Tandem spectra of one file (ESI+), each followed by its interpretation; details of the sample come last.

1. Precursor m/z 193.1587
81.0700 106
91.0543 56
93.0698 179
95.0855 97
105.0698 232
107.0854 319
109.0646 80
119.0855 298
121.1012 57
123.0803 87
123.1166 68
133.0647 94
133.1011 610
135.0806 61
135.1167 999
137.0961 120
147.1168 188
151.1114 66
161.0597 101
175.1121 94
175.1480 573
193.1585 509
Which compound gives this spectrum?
Likely formula C13H20O ([M+H]+, ion C13H21O+). RT = 238 s.
Assigned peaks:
m/z 81.0700 C6H9+
m/z 91.0543 C7H7+
m/z 93.0698 C7H9+
m/z 95.0855 C7H11+ (C6H10O lost)
m/z 105.0698 C8H9+ (C5H12O lost)
m/z 107.0854 C8H11+ (C5H10O lost)
m/z 109.0646 C7H9O+ (C6H12 lost)
m/z 119.0855 C9H11+ (C4H10O lost)
m/z 121.1012 C9H13+ (C4H8O lost)
m/z 123.0803 C8H11O+ (C5H10 lost)
m/z 123.1166 C9H15+ (C4H6O lost)
m/z 133.1011 C10H13+ (C3H8O lost)
m/z 135.0806 C9H11O+ (C4H10 lost)
m/z 135.1167 C10H15+ (C3H6O lost)
m/z 137.0961 C9H13O+ (C4H8 lost)
m/z 147.1168 C11H15+ (C2H6O lost)
m/z 151.1114 C10H15O+ (C3H6 lost)
m/z 175.1480 C13H19+ (H2O lost)
m/z 193.1585 C13H21O+ (precursor)
Chance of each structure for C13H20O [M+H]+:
Ionone, CC(=O)C=CC1C(C)=CCCC1(C)C: 0.10
1-(3-methyl-6-prop-1-en-2-ylcyclohex-2-en-1-yl)propan-2-one, C=C(C)C1CCC(C)=CC1CC(C)=O: 0.05
pseudoionone, CC(=O)C=CC=C(C)CCC=C(C)C: 0.04
something else: 0.81

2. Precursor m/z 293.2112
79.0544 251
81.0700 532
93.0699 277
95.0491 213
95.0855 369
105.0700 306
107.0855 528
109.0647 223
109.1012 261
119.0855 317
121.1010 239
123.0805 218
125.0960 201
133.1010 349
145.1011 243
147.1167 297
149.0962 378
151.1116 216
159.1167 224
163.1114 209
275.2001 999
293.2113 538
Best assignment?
Composition C18H29O3+; not identified further. RT = 238 s.
Assigned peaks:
m/z 79.0544 C6H7+
m/z 81.0700 C6H9+
m/z 93.0699 C7H9+
m/z 95.0491 C6H7O+
m/z 95.0855 C7H11+
m/z 105.0700 C8H9+
m/z 107.0855 C8H11+
m/z 109.0647 C7H9O+
m/z 109.1012 C8H13+
m/z 119.0855 C9H11+
m/z 121.1010 C9H13+
m/z 123.0805 C8H11O+
m/z 125.0960 C8H13O+
m/z 133.1010 C10H13+
m/z 145.1011 C11H13+
m/z 147.1167 C11H15+
m/z 149.0962 C10H13O+
m/z 151.1116 C10H15O+
m/z 159.1167 C12H15+
m/z 163.1114 C11H15O+
m/z 275.2001 C18H27O2+ (H2O lost)
m/z 293.2113 C18H29O3+ (precursor)

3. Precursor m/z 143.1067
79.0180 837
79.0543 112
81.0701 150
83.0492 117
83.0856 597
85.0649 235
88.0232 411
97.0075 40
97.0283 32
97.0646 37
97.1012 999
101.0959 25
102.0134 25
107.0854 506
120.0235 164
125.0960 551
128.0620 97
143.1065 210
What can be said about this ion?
Likely formula C8H14O2 ([M+H]+, ion C8H15O2+). RT = 239 s.
Assigned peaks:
m/z 79.0543 C6H7+ (C2H8O2 lost)
m/z 81.0701 C6H9+ (C2H6O2 lost)
m/z 83.0492 C5H7O+ (C3H8O lost)
m/z 83.0856 C6H11+ (C2H4O2 lost)
m/z 85.0649 C5H9O+ (C3H6O lost)
m/z 97.1012 C7H13+ (CH2O2 lost)
m/z 107.0854 C8H11+ (2 H2O lost)
m/z 125.0960 C8H13O+ (H2O lost)
m/z 143.1065 C8H15O2+ (precursor)
Chance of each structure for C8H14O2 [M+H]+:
octane-2,7-dione, CC(=O)CCCCC(C)=O: 0.08
3-methylheptane-2,6-dione, CC(=O)CCC(C)C(C)=O: 0.04
2-methyl-6-oxoheptanal, CC(=O)CCCC(C)C=O: 0.03
something else: 0.85

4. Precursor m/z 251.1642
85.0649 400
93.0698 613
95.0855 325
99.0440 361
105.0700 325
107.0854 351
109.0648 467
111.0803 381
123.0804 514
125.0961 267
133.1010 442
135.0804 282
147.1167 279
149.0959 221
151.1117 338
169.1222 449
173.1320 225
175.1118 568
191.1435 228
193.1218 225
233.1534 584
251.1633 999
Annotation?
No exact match. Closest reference: Dihydroartemisinin, CC1CCC2C(C)C(O)OC3OC4(C)CCC1C32OO4 ([M+H-2H2O]+ 249.1485), shifted by +2.0157 (+H2). (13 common, 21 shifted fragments) Ion formula C15H23O3+. The scaffold is a hypothesis. RT = 243 s.
Assigned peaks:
m/z 85.0649 C5H9O+
m/z 93.0698 C7H9+
m/z 95.0855 C7H11+
m/z 105.0700 C8H9+
m/z 107.0854 C8H11+
m/z 109.0648 C7H9O+
m/z 111.0803 C7H11O+
m/z 123.0804 C8H11O+
m/z 125.0961 C8H13O+
m/z 133.1010 C10H13+
m/z 135.0804 C9H11O+
m/z 147.1167 C11H15+
m/z 149.0959 C10H13O+
m/z 151.1117 C10H15O+
m/z 173.1320 C13H17+ (C2H6O3 lost)
m/z 175.1118 C12H15O+ (C3H8O2 lost)
m/z 191.1435 C13H19O+ (C2H4O2 lost)
m/z 193.1218 C12H17O2+ (C3H6O lost)
m/z 233.1534 C15H21O2+ (H2O lost)
m/z 251.1633 C15H23O3+ (precursor)

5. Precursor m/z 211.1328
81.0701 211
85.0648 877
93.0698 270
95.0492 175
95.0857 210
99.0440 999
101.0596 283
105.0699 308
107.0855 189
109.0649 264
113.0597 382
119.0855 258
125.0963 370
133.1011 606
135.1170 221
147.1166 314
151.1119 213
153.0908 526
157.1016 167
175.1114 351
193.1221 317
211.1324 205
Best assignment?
Composition C12H19O3+; not identified further. RT = 243 s.
Assigned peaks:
m/z 81.0701 C6H9+
m/z 85.0648 C5H9O+
m/z 93.0698 C7H9+
m/z 95.0492 C6H7O+
m/z 95.0857 C7H11+
m/z 99.0440 C5H7O2+
m/z 101.0596 C5H9O2+
m/z 105.0699 C8H9+
m/z 107.0855 C8H11+
m/z 109.0649 C7H9O+
m/z 113.0597 C6H9O2+ (C6H10O lost)
m/z 119.0855 C9H11+ (C3H8O3 lost)
m/z 125.0963 C8H13O+ (C4H6O2 lost)
m/z 133.1011 C10H13+ (C2H6O3 lost)
m/z 135.1170 C10H15+ (C2H4O3 lost)
m/z 147.1166 C11H15+ (CH2O2 + H2O lost)
m/z 151.1119 C10H15O+ (C2H4O2 lost)
m/z 153.0908 C9H13O2+ (C3H6O lost)
m/z 157.1016 C12H13+ (3 H2O lost)
m/z 175.1114 C12H15O+ (2 H2O lost)
m/z 193.1221 C12H17O2+ (H2O lost)
m/z 211.1324 C12H19O3+ (precursor)

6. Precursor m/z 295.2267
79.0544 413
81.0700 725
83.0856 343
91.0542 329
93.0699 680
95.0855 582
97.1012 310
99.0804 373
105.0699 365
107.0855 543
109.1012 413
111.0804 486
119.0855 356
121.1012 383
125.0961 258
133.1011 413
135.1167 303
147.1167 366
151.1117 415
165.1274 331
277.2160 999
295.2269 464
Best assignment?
Composition C18H31O3+; not identified further. RT = 247 s.
Assigned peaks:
m/z 79.0544 C6H7+
m/z 81.0700 C6H9+
m/z 83.0856 C6H11+
m/z 91.0542 C7H7+
m/z 93.0699 C7H9+
m/z 95.0855 C7H11+
m/z 97.1012 C7H13+
m/z 99.0804 C6H11O+
m/z 105.0699 C8H9+
m/z 107.0855 C8H11+
m/z 109.1012 C8H13+
m/z 111.0804 C7H11O+
m/z 119.0855 C9H11+
m/z 121.1012 C9H13+
m/z 125.0961 C8H13O+
m/z 133.1011 C10H13+
m/z 135.1167 C10H15+
m/z 147.1167 C11H15+
m/z 151.1117 C10H15O+
m/z 165.1274 C11H17O+
m/z 277.2160 C18H29O2+ (H2O lost)
m/z 295.2269 C18H31O3+ (precursor)

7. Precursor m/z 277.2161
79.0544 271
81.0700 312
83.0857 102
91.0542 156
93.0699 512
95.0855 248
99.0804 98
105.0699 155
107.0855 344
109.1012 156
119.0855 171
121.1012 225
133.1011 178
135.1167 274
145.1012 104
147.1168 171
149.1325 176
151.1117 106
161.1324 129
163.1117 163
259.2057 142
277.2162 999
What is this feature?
Composition C18H29O2+; not identified further. RT = 248 s.
Assigned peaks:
m/z 79.0544 C6H7+
m/z 81.0700 C6H9+
m/z 83.0857 C6H11+
m/z 91.0542 C7H7+
m/z 93.0699 C7H9+
m/z 95.0855 C7H11+
m/z 99.0804 C6H11O+
m/z 105.0699 C8H9+
m/z 107.0855 C8H11+
m/z 109.1012 C8H13+
m/z 119.0855 C9H11+
m/z 121.1012 C9H13+
m/z 133.1011 C10H13+
m/z 135.1167 C10H15+
m/z 145.1012 C11H13+
m/z 147.1168 C11H15+
m/z 149.1325 C11H17+
m/z 151.1117 C10H15O+
m/z 161.1324 C12H17+
m/z 163.1117 C11H15O+
m/z 259.2057 C18H27O+ (H2O lost)
m/z 277.2162 C18H29O2+ (precursor)

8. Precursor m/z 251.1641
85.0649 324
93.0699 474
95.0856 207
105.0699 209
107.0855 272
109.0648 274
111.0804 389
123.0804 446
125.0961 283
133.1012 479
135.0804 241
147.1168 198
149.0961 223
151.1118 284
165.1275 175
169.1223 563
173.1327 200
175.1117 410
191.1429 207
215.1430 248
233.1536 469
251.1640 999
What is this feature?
Composition C15H23O3+; not identified further. RT = 249 s.
Assigned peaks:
m/z 85.0649 C5H9O+
m/z 93.0699 C7H9+
m/z 95.0856 C7H11+
m/z 105.0699 C8H9+
m/z 107.0855 C8H11+
m/z 109.0648 C7H9O+
m/z 111.0804 C7H11O+
m/z 123.0804 C8H11O+
m/z 125.0961 C8H13O+
m/z 133.1012 C10H13+
m/z 135.0804 C9H11O+
m/z 147.1168 C11H15+
m/z 149.0961 C10H13O+
m/z 151.1118 C10H15O+
m/z 165.1275 C11H17O+ (C4H6O2 lost)
m/z 169.1223 C10H17O2+ (C5H6O lost)
m/z 173.1327 C13H17+ (C2H6O3 lost)
m/z 175.1117 C12H15O+ (C3H8O2 lost)
m/z 191.1429 C13H19O+ (C2H4O2 lost)
m/z 215.1430 C15H19O+ (2 H2O lost)
m/z 233.1536 C15H21O2+ (H2O lost)
m/z 251.1640 C15H23O3+ (precursor)

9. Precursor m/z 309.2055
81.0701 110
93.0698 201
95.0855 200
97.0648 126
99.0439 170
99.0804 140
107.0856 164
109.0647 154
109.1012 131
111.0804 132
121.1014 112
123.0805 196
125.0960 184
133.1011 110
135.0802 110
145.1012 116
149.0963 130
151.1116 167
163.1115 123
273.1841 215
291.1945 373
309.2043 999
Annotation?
Composition C18H29O4+; not identified further. RT = 251 s.
Assigned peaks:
m/z 81.0701 C6H9+
m/z 93.0698 C7H9+
m/z 95.0855 C7H11+
m/z 97.0648 C6H9O+
m/z 99.0439 C5H7O2+
m/z 99.0804 C6H11O+
m/z 107.0856 C8H11+
m/z 109.0647 C7H9O+
m/z 109.1012 C8H13+
m/z 111.0804 C7H11O+
m/z 121.1014 C9H13+
m/z 123.0805 C8H11O+
m/z 125.0960 C8H13O+
m/z 133.1011 C10H13+
m/z 135.0802 C9H11O+
m/z 145.1012 C11H13+
m/z 149.0963 C10H13O+
m/z 151.1116 C10H15O+
m/z 163.1115 C11H15O+
m/z 273.1841 C18H25O2+ (2 H2O lost)
m/z 291.1945 C18H27O3+ (H2O lost)
m/z 309.2043 C18H29O4+ (precursor)

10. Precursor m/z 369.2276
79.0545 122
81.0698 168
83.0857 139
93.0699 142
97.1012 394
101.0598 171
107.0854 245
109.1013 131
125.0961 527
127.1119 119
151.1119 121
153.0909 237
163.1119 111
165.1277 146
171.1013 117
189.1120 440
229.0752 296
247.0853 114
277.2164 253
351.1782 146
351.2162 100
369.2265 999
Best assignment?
Composition C20H33O6+; not identified further. Another ion of the same compound would help confirm this. RT = 251 s.
Assigned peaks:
m/z 79.0545 C6H7+
m/z 81.0698 C6H9+
m/z 83.0857 C6H11+
m/z 93.0699 C7H9+
m/z 97.1012 C7H13+
m/z 101.0598 C5H9O2+
m/z 107.0854 C8H11+
m/z 109.1013 C8H13+
m/z 125.0961 C8H13O+
m/z 127.1119 C8H15O+
m/z 151.1119 C10H15O+
m/z 153.0909 C9H13O2+
m/z 163.1119 C11H15O+
m/z 165.1277 C11H17O+
m/z 171.1013 C9H15O3+
m/z 189.1120 C9H17O4+
m/z 277.2164 C18H29O2+ (C2H4O4 lost)
m/z 351.2162 C20H31O5+ (H2O lost)
m/z 369.2265 C20H33O6+ (precursor)

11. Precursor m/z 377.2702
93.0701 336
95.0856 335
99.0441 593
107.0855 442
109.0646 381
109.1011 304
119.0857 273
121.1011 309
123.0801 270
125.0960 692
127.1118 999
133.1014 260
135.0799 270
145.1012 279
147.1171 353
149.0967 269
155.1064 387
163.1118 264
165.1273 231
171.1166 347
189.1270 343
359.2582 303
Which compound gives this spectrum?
Ion formula probably C23H37O4+. Another ion of the same compound would help confirm this. RT = 251 s.
Assigned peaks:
m/z 93.0701 C7H9+
m/z 95.0856 C7H11+
m/z 99.0441 C5H7O2+
m/z 107.0855 C8H11+
m/z 109.0646 C7H9O+
m/z 109.1011 C8H13+
m/z 119.0857 C9H11+
m/z 121.1011 C9H13+
m/z 123.0801 C8H11O+
m/z 125.0960 C8H13O+
m/z 127.1118 C8H15O+
m/z 133.1014 C10H13+
m/z 135.0799 C9H11O+
m/z 145.1012 C11H13+
m/z 147.1171 C11H15+
m/z 149.0967 C10H13O+
m/z 155.1064 C9H15O2+
m/z 163.1118 C11H15O+
m/z 165.1273 C11H17O+
m/z 171.1166 C13H15+
m/z 189.1270 C13H17O+
m/z 359.2582 C23H35O3+ (H2O lost)

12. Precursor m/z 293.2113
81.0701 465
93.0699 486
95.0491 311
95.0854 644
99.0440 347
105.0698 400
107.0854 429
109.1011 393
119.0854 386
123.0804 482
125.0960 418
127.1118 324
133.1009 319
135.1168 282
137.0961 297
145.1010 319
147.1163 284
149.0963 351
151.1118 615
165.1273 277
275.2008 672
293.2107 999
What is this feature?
Composition C18H29O3+; not identified further. RT = 252 s.
Assigned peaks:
m/z 81.0701 C6H9+
m/z 93.0699 C7H9+
m/z 95.0491 C6H7O+
m/z 95.0854 C7H11+
m/z 99.0440 C5H7O2+
m/z 105.0698 C8H9+
m/z 107.0854 C8H11+
m/z 109.1011 C8H13+
m/z 119.0854 C9H11+
m/z 123.0804 C8H11O+
m/z 125.0960 C8H13O+
m/z 127.1118 C8H15O+
m/z 133.1009 C10H13+
m/z 135.1168 C10H15+
m/z 137.0961 C9H13O+
m/z 145.1010 C11H13+
m/z 147.1163 C11H15+
m/z 149.0963 C10H13O+
m/z 151.1118 C10H15O+
m/z 165.1273 C11H17O+
m/z 275.2008 C18H27O2+ (H2O lost)
m/z 293.2107 C18H29O3+ (precursor)

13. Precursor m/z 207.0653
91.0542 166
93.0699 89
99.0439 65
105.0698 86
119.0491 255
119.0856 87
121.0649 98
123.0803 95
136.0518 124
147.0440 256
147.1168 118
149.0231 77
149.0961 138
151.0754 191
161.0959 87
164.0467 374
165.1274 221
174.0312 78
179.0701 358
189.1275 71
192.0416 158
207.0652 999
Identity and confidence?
Composition C11H11O4+; not identified further. RT = 254 s.
Assigned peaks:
m/z 91.0542 C7H7+
m/z 93.0699 C7H9+
m/z 99.0439 C5H7O2+
m/z 105.0698 C8H9+
m/z 119.0491 C8H7O+ (C3H4O3 lost)
m/z 119.0856 C9H11+ (C2O4 lost)
m/z 121.0649 C8H9O+ (C3H2O3 lost)
m/z 123.0803 C8H11O+ (C3O3 lost)
m/z 136.0518 C8H8O2+•
m/z 147.0440 C9H7O2+ (C2H4O2 lost)
m/z 149.0231 C8H5O3+ (C3H6O lost)
m/z 151.0754 C9H11O2+ (C2O2 lost)
m/z 164.0467 C9H8O3+•
m/z 174.0312 C10H6O3+•
m/z 179.0701 C10H11O3+ (CO lost)
m/z 192.0416 C10H8O4+•
m/z 207.0652 C11H11O4+ (precursor)

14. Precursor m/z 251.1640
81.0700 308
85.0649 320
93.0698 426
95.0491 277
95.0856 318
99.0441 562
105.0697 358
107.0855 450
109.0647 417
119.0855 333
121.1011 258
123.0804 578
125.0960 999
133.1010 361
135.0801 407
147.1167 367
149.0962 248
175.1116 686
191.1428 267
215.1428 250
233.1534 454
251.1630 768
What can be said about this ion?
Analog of Eremofortin B (C=C(C)C1CC2(C)C(=CC1=O)C1OC1C(O)C2C); mass difference +2.0157, +H2. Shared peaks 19, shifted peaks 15. So [M+H]+ of C15H22O3. The formula is firmer than the structure. RT = 255 s.
Assigned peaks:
m/z 81.0700 C6H9+
m/z 93.0698 C7H9+
m/z 95.0491 C6H7O+
m/z 95.0856 C7H11+
m/z 105.0697 C8H9+
m/z 107.0855 C8H11+
m/z 109.0647 C7H9O+
m/z 119.0855 C9H11+
m/z 121.1011 C9H13+
m/z 123.0804 C8H11O+
m/z 125.0960 C8H13O+
m/z 133.1010 C10H13+
m/z 135.0801 C9H11O+
m/z 147.1167 C11H15+
m/z 149.0962 C10H13O+
m/z 175.1116 C12H15O+ (C3H8O2 lost)
m/z 191.1428 C13H19O+ (C2H4O2 lost)
m/z 251.1630 C15H23O3+ (precursor)

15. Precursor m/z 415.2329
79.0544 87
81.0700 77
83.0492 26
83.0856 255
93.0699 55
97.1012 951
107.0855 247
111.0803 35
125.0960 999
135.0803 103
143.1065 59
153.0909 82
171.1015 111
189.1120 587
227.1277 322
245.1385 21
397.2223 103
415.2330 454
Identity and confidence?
Composition C21H35O8+; not identified further. RT = 256 s.
Assigned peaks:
m/z 79.0544 C6H7+
m/z 81.0700 C6H9+
m/z 83.0856 C6H11+
m/z 93.0699 C7H9+
m/z 97.1012 C7H13+
m/z 107.0855 C8H11+
m/z 125.0960 C8H13O+
m/z 135.0803 C9H11O+
m/z 143.1065 C8H15O2+
m/z 153.0909 C9H13O2+
m/z 171.1015 C9H15O3+
m/z 189.1120 C9H17O4+
m/z 227.1277 C12H19O4+
m/z 397.2223 C21H33O7+ (H2O lost)
m/z 415.2330 C21H35O8+ (precursor)

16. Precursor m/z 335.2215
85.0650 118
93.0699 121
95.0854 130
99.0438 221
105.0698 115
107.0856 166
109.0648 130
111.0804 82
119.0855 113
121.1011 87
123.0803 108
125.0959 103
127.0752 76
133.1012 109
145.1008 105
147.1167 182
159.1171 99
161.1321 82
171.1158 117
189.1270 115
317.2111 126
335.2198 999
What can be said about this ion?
Composition C20H31O4+; not identified further. RT = 256 s.
Assigned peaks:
m/z 85.0650 C5H9O+
m/z 93.0699 C7H9+
m/z 95.0854 C7H11+
m/z 99.0438 C5H7O2+
m/z 105.0698 C8H9+
m/z 107.0856 C8H11+
m/z 109.0648 C7H9O+
m/z 111.0804 C7H11O+
m/z 119.0855 C9H11+
m/z 121.1011 C9H13+
m/z 123.0803 C8H11O+
m/z 125.0959 C8H13O+
m/z 127.0752 C7H11O2+
m/z 133.1012 C10H13+
m/z 145.1008 C11H13+
m/z 147.1167 C11H15+
m/z 159.1171 C12H15+
m/z 161.1321 C12H17+
m/z 171.1158 C13H15+
m/z 189.1270 C13H17O+
m/z 317.2111 C20H29O3+ (H2O lost)
m/z 335.2198 C20H31O4+ (precursor)

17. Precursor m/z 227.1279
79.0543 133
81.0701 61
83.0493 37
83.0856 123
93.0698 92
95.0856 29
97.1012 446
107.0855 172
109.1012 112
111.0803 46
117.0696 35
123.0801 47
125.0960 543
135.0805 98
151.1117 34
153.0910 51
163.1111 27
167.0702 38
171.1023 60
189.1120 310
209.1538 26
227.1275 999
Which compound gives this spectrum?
Composition C12H19O4+; not identified further. Possibly formed in the source. RT = 257 s.
Assigned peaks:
m/z 79.0543 C6H7+
m/z 81.0701 C6H9+
m/z 83.0493 C5H7O+
m/z 83.0856 C6H11+
m/z 93.0698 C7H9+
m/z 95.0856 C7H11+
m/z 97.1012 C7H13+
m/z 107.0855 C8H11+
m/z 109.1012 C8H13+
m/z 111.0803 C7H11O+
m/z 117.0696 C9H9+
m/z 123.0801 C8H11O+
m/z 125.0960 C8H13O+
m/z 135.0805 C9H11O+ (C3H8O3 lost)
m/z 151.1117 C10H15O+ (C2H4O3 lost)
m/z 153.0910 C9H13O2+ (C3H6O2 lost)
m/z 163.1111 C11H15O+ (CH2O2 + H2O lost)
m/z 167.0702 C9H11O3+ (C3H8O lost)
m/z 171.1023 C9H15O3+ (C3H4O lost)
m/z 189.1120 C9H17O4+ (C3H2 lost)
m/z 227.1275 C12H19O4+ (precursor)

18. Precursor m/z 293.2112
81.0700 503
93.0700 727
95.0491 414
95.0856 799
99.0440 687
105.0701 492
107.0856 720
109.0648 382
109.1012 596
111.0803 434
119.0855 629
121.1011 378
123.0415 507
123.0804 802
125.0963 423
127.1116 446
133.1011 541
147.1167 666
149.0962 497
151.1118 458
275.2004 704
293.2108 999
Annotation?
Composition C18H29O3+; not identified further. RT = 260 s.
Assigned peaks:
m/z 81.0700 C6H9+
m/z 93.0700 C7H9+
m/z 95.0491 C6H7O+
m/z 95.0856 C7H11+
m/z 99.0440 C5H7O2+
m/z 105.0701 C8H9+
m/z 107.0856 C8H11+
m/z 109.0648 C7H9O+
m/z 109.1012 C8H13+
m/z 111.0803 C7H11O+
m/z 119.0855 C9H11+
m/z 121.1011 C9H13+
m/z 123.0804 C8H11O+
m/z 125.0963 C8H13O+
m/z 127.1116 C8H15O+
m/z 133.1011 C10H13+
m/z 147.1167 C11H15+
m/z 149.0962 C10H13O+
m/z 151.1118 C10H15O+
m/z 275.2004 C18H27O2+ (H2O lost)
m/z 293.2108 C18H29O3+ (precursor)

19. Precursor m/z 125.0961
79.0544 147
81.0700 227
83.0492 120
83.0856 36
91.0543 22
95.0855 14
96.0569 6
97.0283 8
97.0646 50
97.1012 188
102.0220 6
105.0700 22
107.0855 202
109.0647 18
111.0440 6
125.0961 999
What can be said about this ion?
Composition C8H13O+; not identified further. Possibly formed in the source. RT = 260 s.
Assigned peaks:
m/z 79.0544 C6H7+ (C2H6O lost)
m/z 81.0700 C6H9+ (C2H4O lost)
m/z 83.0492 C5H7O+ (C3H6 lost)
m/z 83.0856 C6H11+ (C2H2O lost)
m/z 91.0543 C7H7+ (CH6O lost)
m/z 95.0855 C7H11+ (CH2O lost)
m/z 97.0646 C6H9O+ (C2H4 lost)
m/z 97.1012 C7H13+ (CO lost)
m/z 107.0855 C8H11+ (H2O lost)
m/z 109.0647 C7H9O+ (CH4 lost)
m/z 125.0961 C8H13O+ (precursor)

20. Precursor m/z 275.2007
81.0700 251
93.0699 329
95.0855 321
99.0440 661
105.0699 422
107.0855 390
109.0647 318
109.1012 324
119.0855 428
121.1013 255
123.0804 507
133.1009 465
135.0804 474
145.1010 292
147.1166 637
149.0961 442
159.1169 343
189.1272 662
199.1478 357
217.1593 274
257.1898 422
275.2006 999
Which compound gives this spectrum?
Composition C18H27O2+; not identified further. RT = 261 s.
Assigned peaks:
m/z 81.0700 C6H9+
m/z 93.0699 C7H9+
m/z 95.0855 C7H11+
m/z 99.0440 C5H7O2+
m/z 105.0699 C8H9+
m/z 107.0855 C8H11+
m/z 109.0647 C7H9O+
m/z 109.1012 C8H13+
m/z 119.0855 C9H11+
m/z 121.1013 C9H13+
m/z 123.0804 C8H11O+
m/z 133.1009 C10H13+
m/z 135.0804 C9H11O+
m/z 145.1010 C11H13+
m/z 147.1166 C11H15+
m/z 149.0961 C10H13O+
m/z 159.1169 C12H15+
m/z 189.1272 C13H17O+ (C5H10O lost)
m/z 199.1478 C15H19+ (C3H8O2 lost)
m/z 217.1593 C15H21O+ (C3H6O lost)
m/z 257.1898 C18H25O+ (H2O lost)
m/z 275.2006 C18H27O2+ (precursor)

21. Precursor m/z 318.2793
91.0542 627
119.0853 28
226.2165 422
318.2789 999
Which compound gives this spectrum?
Composition C21H36NO+; not identified further. RT = 262 s.
Assigned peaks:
m/z 91.0542 C7H7+
m/z 119.0853 C9H11+
m/z 226.2165 C14H28NO+ (C7H8 lost)
m/z 318.2789 C21H36NO+ (precursor)

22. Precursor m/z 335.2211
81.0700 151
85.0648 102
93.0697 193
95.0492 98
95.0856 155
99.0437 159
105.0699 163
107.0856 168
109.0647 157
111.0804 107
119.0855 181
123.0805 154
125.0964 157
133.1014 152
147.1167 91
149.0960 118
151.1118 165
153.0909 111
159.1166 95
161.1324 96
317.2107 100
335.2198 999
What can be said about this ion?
Composition C20H31O4+; not identified further. RT = 262 s.
Assigned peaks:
m/z 81.0700 C6H9+
m/z 85.0648 C5H9O+
m/z 93.0697 C7H9+
m/z 95.0492 C6H7O+
m/z 95.0856 C7H11+
m/z 99.0437 C5H7O2+
m/z 105.0699 C8H9+
m/z 107.0856 C8H11+
m/z 109.0647 C7H9O+
m/z 111.0804 C7H11O+
m/z 119.0855 C9H11+
m/z 123.0805 C8H11O+
m/z 125.0964 C8H13O+
m/z 133.1014 C10H13+
m/z 147.1167 C11H15+
m/z 149.0960 C10H13O+
m/z 151.1118 C10H15O+
m/z 153.0909 C9H13O2+
m/z 159.1166 C12H15+
m/z 161.1324 C12H17+
m/z 317.2107 C20H29O3+ (H2O lost)
m/z 335.2198 C20H31O4+ (precursor)

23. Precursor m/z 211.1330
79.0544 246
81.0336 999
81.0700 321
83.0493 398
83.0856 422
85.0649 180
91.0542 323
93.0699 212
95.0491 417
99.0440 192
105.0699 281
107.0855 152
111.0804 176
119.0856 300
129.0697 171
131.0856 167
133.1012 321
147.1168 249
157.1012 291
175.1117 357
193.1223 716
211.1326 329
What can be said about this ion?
Composition C12H19O3+; not identified further. RT = 263 s.
Assigned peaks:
m/z 79.0544 C6H7+
m/z 81.0336 C5H5O+
m/z 81.0700 C6H9+
m/z 83.0493 C5H7O+
m/z 83.0856 C6H11+
m/z 85.0649 C5H9O+
m/z 91.0542 C7H7+
m/z 93.0699 C7H9+
m/z 95.0491 C6H7O+
m/z 99.0440 C5H7O2+
m/z 105.0699 C8H9+
m/z 107.0855 C8H11+
m/z 111.0804 C7H11O+
m/z 119.0856 C9H11+ (C3H8O3 lost)
m/z 129.0697 C10H9+ (C2H10O3 lost)
m/z 131.0856 C10H11+ (C2H8O3 lost)
m/z 133.1012 C10H13+ (C2H6O3 lost)
m/z 147.1168 C11H15+ (CH2O2 + H2O lost)
m/z 157.1012 C12H13+ (3 H2O lost)
m/z 175.1117 C12H15O+ (2 H2O lost)
m/z 193.1223 C12H17O2+ (H2O lost)
m/z 211.1326 C12H19O3+ (precursor)
Chance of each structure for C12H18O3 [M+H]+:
2-furan-octanoic acid, O=C(O)CCCCCCCc1ccco1: 0.47
something else: 0.53

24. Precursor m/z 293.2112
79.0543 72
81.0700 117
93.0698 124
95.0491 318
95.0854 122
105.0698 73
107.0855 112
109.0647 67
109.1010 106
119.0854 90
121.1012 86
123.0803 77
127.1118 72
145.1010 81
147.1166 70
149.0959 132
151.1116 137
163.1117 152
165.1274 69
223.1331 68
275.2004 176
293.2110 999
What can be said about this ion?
Composition C18H29O3+; not identified further. RT = 266 s.
Assigned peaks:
m/z 79.0543 C6H7+
m/z 81.0700 C6H9+
m/z 93.0698 C7H9+
m/z 95.0491 C6H7O+
m/z 95.0854 C7H11+
m/z 105.0698 C8H9+
m/z 107.0855 C8H11+
m/z 109.0647 C7H9O+
m/z 109.1010 C8H13+
m/z 119.0854 C9H11+
m/z 121.1012 C9H13+
m/z 123.0803 C8H11O+
m/z 127.1118 C8H15O+
m/z 145.1010 C11H13+
m/z 147.1166 C11H15+
m/z 149.0959 C10H13O+
m/z 151.1116 C10H15O+
m/z 163.1117 C11H15O+
m/z 165.1274 C11H17O+
m/z 223.1331 C13H19O3+ (C5H10 lost)
m/z 275.2004 C18H27O2+ (H2O lost)
m/z 293.2110 C18H29O3+ (precursor)

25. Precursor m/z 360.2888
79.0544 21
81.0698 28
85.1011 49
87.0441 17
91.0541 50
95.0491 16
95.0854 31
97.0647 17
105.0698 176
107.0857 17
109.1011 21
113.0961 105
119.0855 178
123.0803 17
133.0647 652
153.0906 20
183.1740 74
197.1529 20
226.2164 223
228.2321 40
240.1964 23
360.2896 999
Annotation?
Composition C23H38NO2+; not identified further. RT = 266 s.
Assigned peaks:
m/z 81.0698 C6H9+
m/z 85.1011 C6H13+
m/z 91.0541 C7H7+
m/z 95.0854 C7H11+
m/z 105.0698 C8H9+
m/z 113.0961 C7H13O+
m/z 119.0855 C9H11+
m/z 133.0647 C9H9O+
m/z 183.1740 C12H23O+
m/z 226.2164 C14H28NO+
m/z 228.2321 C14H30NO+
m/z 360.2896 C23H38NO2+ (precursor)

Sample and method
Source given for the study: Homo sapiens
Mass spectrometer: Q Exactive
Sample metadata: setting: house; material: surface swab; extract: ethanol
Dataset: Homechem LCMS data
Accession: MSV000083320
